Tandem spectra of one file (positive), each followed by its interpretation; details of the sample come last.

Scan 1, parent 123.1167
79.018 35
79.054 95 C6H7+ (C3H8 lost)
81.070 999 C6H9+ (C3H6 lost)
88.023 21
95.086 103 C7H11+ (C2H4 lost)
123.117 278 C9H15+ precursor
Annotation: Ion formula C9H15+; adduct and structure open. It comes off at 596 s.

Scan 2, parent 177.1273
79.054 169 C6H7+ (C6H10O lost)
81.070 219 C6H9+ (C6H8O lost)
91.054 175 C7H7+ (C5H10O lost)
93.070 293 C7H9+ (C5H8O lost)
117.070 177 C9H9+ (C3H8O lost)
131.086 197 C10H11+ (C2H6O lost)
133.101 297 C10H13+ (C2H4O lost)
149.133 148 C11H17+ (CO lost)
159.117 430 C12H15+ (H2O lost)
177.127 999 C12H17O+ precursor
Annotation: Ion formula C12H17O+; adduct and structure open. It comes off at 597 s.

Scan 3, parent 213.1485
79.054 354 C6H7+
81.070 999 C6H9+
83.086 226 C6H11+
91.054 251 C7H7+
93.070 694 C7H9+
95.086 288 C7H11+
107.085 388 C8H11+
135.117 244 C10H15+ (C2H6O3 lost)
149.133 412 C11H17+ (CH2O2 + H2O lost)
159.117 257 C12H15+ (3 H2O lost)
Annotation: Ion formula C12H21O3+; adduct and structure open. It comes off at 597 s.

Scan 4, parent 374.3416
91.054 521 C7H7+
95.086 14
117.070 32 C9H9+
119.086 668 C9H11+
254.247 99 C16H32NO+
256.263 15
282.279 167 C18H36NO+ (C7H8 lost)
374.342 999 C25H44NO+ precursor
Annotation: Ion formula C25H44NO+; adduct and structure open. It comes off at 598 s.

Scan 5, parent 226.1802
81.070 326 C6H9+
83.086 358 C6H11+
93.070 173 C7H9+
95.086 310 C7H11+
97.101 227 C7H13+
107.086 245 C8H11+
121.101 205 C9H13+
163.148 351 C12H19+ (CH5NO2 lost)
180.175 756 C12H22N+ (CH2O2 lost)
226.180 999 C13H24NO2+ precursor
Annotation: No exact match. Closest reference: Brassylic acid, O=C(O)CCCCCCCCCCCC(=O)O ([M+H-H2O]+ 227.1642), shifted by -0.9840 (+HN -O). Ion formula C13H24NO2+. Reads as O replaced by NH (such as acid to amide). The link is tentative. It comes off at 599 s.

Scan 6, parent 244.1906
81.070 131 C6H9+
83.086 161 C6H11+
95.086 127 C7H11+
107.085 103 C8H11+
121.101 94 C9H13+
156.081 145
163.148 143 C12H19+ (CH7NO3 lost)
180.175 308 C12H22N+ (CH2O2 + H2O lost)
198.185 92 C12H24NO+ (CH2O2 lost)
226.180 999 C13H24NO2+ (H2O lost)
Annotation: Ion C13H26NO3+, likely [M+H]+ of C13H25NO3; structure open. Class: Fatty Acyls. It comes off at 600 s.
Ranked candidates for C13H25NO3 [M+H]+: 13-amino-13-oxotridecanoic acid, NC(=O)CCCCCCCCCCCC(=O)O (in silico) (0.21); none of these (0.79)

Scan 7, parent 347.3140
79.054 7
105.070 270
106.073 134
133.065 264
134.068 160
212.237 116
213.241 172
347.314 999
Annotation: No confident match or formula. It comes off at 600 s.

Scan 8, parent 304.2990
71.086 35 C5H11+
72.081 58 C4H10N+
85.101 22
91.054 769 C7H7+
117.070 52 C9H9+
119.086 713 C9H11+
136.112 261 C9H14N+
184.206 101 C12H26N+
212.237 90 C14H30N+ (C7H8 lost)
304.299 999 C21H38N+ precursor
Annotation: Ion formula C21H38N+; adduct and structure open. Class: Benzene and substituted derivatives. It comes off at 602 s.

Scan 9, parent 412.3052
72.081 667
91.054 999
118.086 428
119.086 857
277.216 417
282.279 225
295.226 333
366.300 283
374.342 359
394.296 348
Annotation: Not annotated. It comes off at 603 s.

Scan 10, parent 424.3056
79.054 198 C6H7+
81.070 226 C6H9+
86.097 711 C5H12N+
95.049 339 C6H7O+
107.086 163 C8H11+
132.102 340 C6H14NO2+
275.200 222 C18H27O2+
378.301 412 C23H40NO3+ (CH2O2 lost)
406.296 193 C24H40NO4+ (H2O lost)
424.306 999 C24H42NO5+ precursor
Annotation: Ion C24H42NO5+, likely [M+H]+ of C24H41NO5; structure open. It comes off at 604 s.

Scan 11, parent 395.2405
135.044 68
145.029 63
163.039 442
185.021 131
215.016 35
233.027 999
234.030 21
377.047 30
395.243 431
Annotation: No confident match or formula. It comes off at 605 s.

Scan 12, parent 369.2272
81.070 180 C6H9+
95.086 224 C7H11+
109.065 131 C7H9O+
109.101 292 C8H13+
111.044 142 C6H7O2+
137.060 999 C8H9O2+
173.117 213 C9H17O3+
277.180 413 C17H25O3+ (C3H8O3 lost)
295.190 269 C17H27O4+ (C3H6O2 lost)
351.216 139 C20H31O5+ (H2O lost)
Annotation: Ion formula C20H33O6+; adduct and structure open. It comes off at 606 s.

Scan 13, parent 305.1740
79.054 126 C6H7+
81.070 120 C6H9+
91.054 280 C7H7+
93.070 134 C7H9+
107.086 104 C8H11+
119.086 999 C9H11+
120.089 259
259.169 121 C17H23O2+ (CH2O2 lost)
287.164 226 C18H23O3+ (H2O lost)
305.174 275 C18H25O4+ precursor
Annotation: Ion formula probably C18H25O4+. It comes off at 606 s.

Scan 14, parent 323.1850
79.054 499 C6H7+
81.070 735 C6H9+
93.070 762 C7H9+
95.086 609 C7H11+
107.086 500 C8H11+
125.096 489 C8H13O+
135.080 527 C9H11O+
287.164 705 C18H23O3+ (2 H2O lost)
305.174 999 C18H25O4+ (H2O lost)
323.185 592 C18H27O5+ precursor
Annotation: Ion formula C18H27O5+; adduct and structure open. It comes off at 609 s.

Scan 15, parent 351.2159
81.070 215 C6H9+
93.070 113 C7H9+
95.086 104 C7H11+
107.086 106 C8H11+
109.065 117 C7H9O+
111.044 105 C6H7O2+
137.060 847 C8H9O2+
277.180 260 C17H25O3+ (C3H6O2 lost)
295.190 119 C17H27O4+ (C3H4O lost)
351.215 999 C20H31O5+ precursor
Annotation: Ion formula C20H31O5+; adduct and structure open. It comes off at 610 s.

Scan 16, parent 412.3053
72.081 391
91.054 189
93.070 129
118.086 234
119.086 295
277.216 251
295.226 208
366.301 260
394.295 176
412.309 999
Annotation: No confident match or formula. It comes off at 612 s.

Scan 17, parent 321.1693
79.054 158 C6H7+
109.065 308 C7H9O+
135.044 322 C8H7O2+
151.075 371 C9H11O2+
163.039 165 C9H7O3+
181.049 202 C9H9O4+
247.169 151 C16H23O2+ (C2H2O3 lost)
275.164 999 C17H23O3+ (CH2O2 lost)
293.174 147 C17H25O4+ (CO lost)
303.159 171 C18H23O4+ (H2O lost)
Annotation: Ion formula C18H25O5+; adduct and structure open. It comes off at 613 s.

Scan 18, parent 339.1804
91.054 282 C7H7+
109.065 210 C7H9O+
119.086 141 C9H11+
135.044 287 C8H7O2+
151.075 298 C9H11O2+
181.050 187 C9H9O4+
275.164 999 C17H23O3+ (CH2O2 + H2O lost)
293.174 500 C17H25O4+ (CH2O2 lost)
303.159 182 C18H23O4+ (2 H2O lost)
321.169 186 C18H25O5+ (H2O lost)
Annotation: Ion formula C18H27O6+; adduct and structure open. It comes off at 613 s.

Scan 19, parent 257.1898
129.070 260 C10H9+
131.086 310 C10H11+
143.086 280 C11H11+
145.101 987 C11H13+
157.101 206 C12H13+
159.117 328 C12H15+ (C6H10O lost)
183.117 216 C14H15+ (C4H10O lost)
185.132 796 C14H17+ (C4H8O lost)
239.179 375 C18H23+ (H2O lost)
257.190 999 C18H25O+ precursor
Annotation: Ion formula C18H25O+; adduct and structure open. It comes off at 614 s.

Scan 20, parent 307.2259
81.070 196 C6H9+
91.054 236 C7H7+
93.070 264 C7H9+
105.070 351 C8H9+
107.049 234 C7H7O+
119.086 311 C9H11+
133.101 270 C10H13+
147.117 210 C11H15+
275.200 573 C18H27O2+ (CH4O lost)
307.226 999 C19H31O3+ precursor
Annotation: Ion formula C19H31O3+; adduct and structure open. It comes off at 619 s.

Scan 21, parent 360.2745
71.049 471 C4H7O+
79.054 511 C6H7+
93.070 705 C7H9+
107.086 411 C8H11+
109.101 534 C8H13+
121.101 750 C9H13+
153.127 380 C10H17O+
155.107 304 C9H15O2+
173.117 999 C9H17O3+
275.200 411 C18H27O2+ (CH11NO3 lost)
Annotation: Ion C19H38NO5+, likely [M+NH4]+ of C19H34O5; structure open. Class: Fatty Acyls. It comes off at 620 s.

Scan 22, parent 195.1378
79.054 295 C6H7+
81.070 999 C6H9+
93.070 599 C7H9+
95.085 457 C7H11+
107.085 283 C8H11+ (C4H8O2 lost)
133.101 269 C10H13+ (C2H6O2 lost)
135.117 542 C10H15+ (C2H4O2 lost)
149.133 290 C11H17+ (CH2O2 lost)
159.117 271 C12H15+ (2 H2O lost)
195.138 333 C12H19O2+ precursor
Annotation: Ion formula C12H19O2+; adduct and structure open. It comes off at 620 s.

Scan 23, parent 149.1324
79.054 262 C6H7+ (C5H10 lost)
81.070 634 C6H9+ (C5H8 lost)
83.086 44 C6H11+ (C5H6 lost)
91.054 78 C7H7+ (C4H10 lost)
93.070 559 C7H9+ (C4H8 lost)
95.086 87 C7H11+ (C4H6 lost)
107.049 156
107.086 510 C8H11+ (C3H6 lost)
121.101 206 C9H13+ (C2H4 lost)
149.133 999 C11H17+ precursor
Annotation: Ion formula C11H17+; adduct and structure open. It comes off at 621 s.

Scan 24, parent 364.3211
79.054 266 C6H7+
81.070 383 C6H9+
91.054 139 C7H7+
93.070 378 C7H9+
95.086 304 C7H11+
107.086 231 C8H11+
109.101 115 C8H13+
121.101 158 C9H13+
305.247 900 C20H33O2+ (C3H9N lost)
364.321 999 C23H42NO2+ precursor
Annotation: Ion C23H42NO2+, likely [M]+ of C23H42NO2; structure open. Class: Organonitrogen compounds. It comes off at 621 s.

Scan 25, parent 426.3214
79.054 157 C6H7+
81.070 217 C6H9+
86.096 767 C5H12N+
93.070 176 C7H9+
132.102 385 C6H14NO2+
277.216 370 C18H29O2+
295.226 312 C18H31O3+
380.316 348 C23H42NO3+ (CH2O2 lost)
408.311 261 C24H42NO4+ (H2O lost)
426.321 999 C24H44NO5+ precursor
Annotation: Ion C24H44NO5+, likely [M+H]+ of C24H43NO5; structure open. It comes off at 622 s.

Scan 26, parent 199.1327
79.054 315 C6H7+
81.070 177 C6H9+
83.086 414 C6H11+
93.070 241 C7H9+
97.101 999 C7H13+
107.086 480 C8H11+ (C3H8O3 lost)
125.096 525 C8H13O+ (C3H6O2 lost)
135.081 155 C9H11O+ (C2H8O2 lost)
143.086 112
157.101 167
Annotation: Ion formula C11H19O3+; adduct and structure open. It comes off at 623 s.
Ranked candidates for C11H20O4 [M+H-H2O]+: azelaic acid monoethyl ester, CCOC(=O)CCCCCCCC(=O)O (0.16); none of these (0.84)

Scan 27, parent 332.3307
72.081 35
91.054 158 C7H7+
117.070 48 C9H9+
119.086 999 C9H11+
136.112 64 C9H14N+
164.143 33
212.237 120 C14H30N+
332.331 409 C23H42N+ precursor
Annotation: Ion formula C23H42N+; adduct and structure open. Class: Benzene and substituted derivatives. It comes off at 624 s.

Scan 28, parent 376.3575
91.054 45 C7H7+
93.070 66 C7H9+
115.054 46 C9H7+
117.070 343 C9H9+
119.086 53 C9H11+
135.080 584 C9H11O+
240.269 270 C16H34N+
242.284 81 C16H36N+
277.216 24
376.358 999 C25H46NO+ precursor
Annotation: Ion formula C25H46NO+; adduct and structure open. Class: Benzene and substituted derivatives. It comes off at 624 s.
Ranked candidates for C25H46NO [M]+: [2-(1-hydroxyethyl)phenyl]methyl-dimethyl-tetradecylazanium, CCCCCCCCCCCCCC[N+](C)(C)Cc1ccccc1C(C)O (0.13); none of these (0.87)

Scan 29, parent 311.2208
71.086 417 C5H11+
93.070 328 C7H9+
95.086 780 C7H11+
99.080 320 C6H11O+
109.101 623 C8H13+
139.112 582
151.112 438 C10H15O+
155.107 542 C9H15O2+
275.200 347 C18H27O2+ (2 H2O lost)
293.211 999 C18H29O3+ (H2O lost)
Annotation: Level 3: related to the [M+H-H2O]+ ion of 8-hydroxy-8-(3-octyloxiran-2-yl)octanoic acid, CCCCCCCCC1OC1C(O)CCCCCCC(=O)O, with +O -H2 (+13.9793 Da). Ion formula C18H31O4+. The link is tentative. It comes off at 626 s.

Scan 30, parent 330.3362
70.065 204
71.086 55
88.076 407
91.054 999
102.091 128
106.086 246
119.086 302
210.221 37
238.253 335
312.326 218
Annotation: No annotation. It comes off at 627 s.

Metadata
Species named by the depositors: Solanum lycopersicum
MS platform: Q Exactive
Extract: methanol-water (1:1)
Method: Scherzo column, positive ESI, Q Exactive
Project: Tomato Endophyte Positive Mode
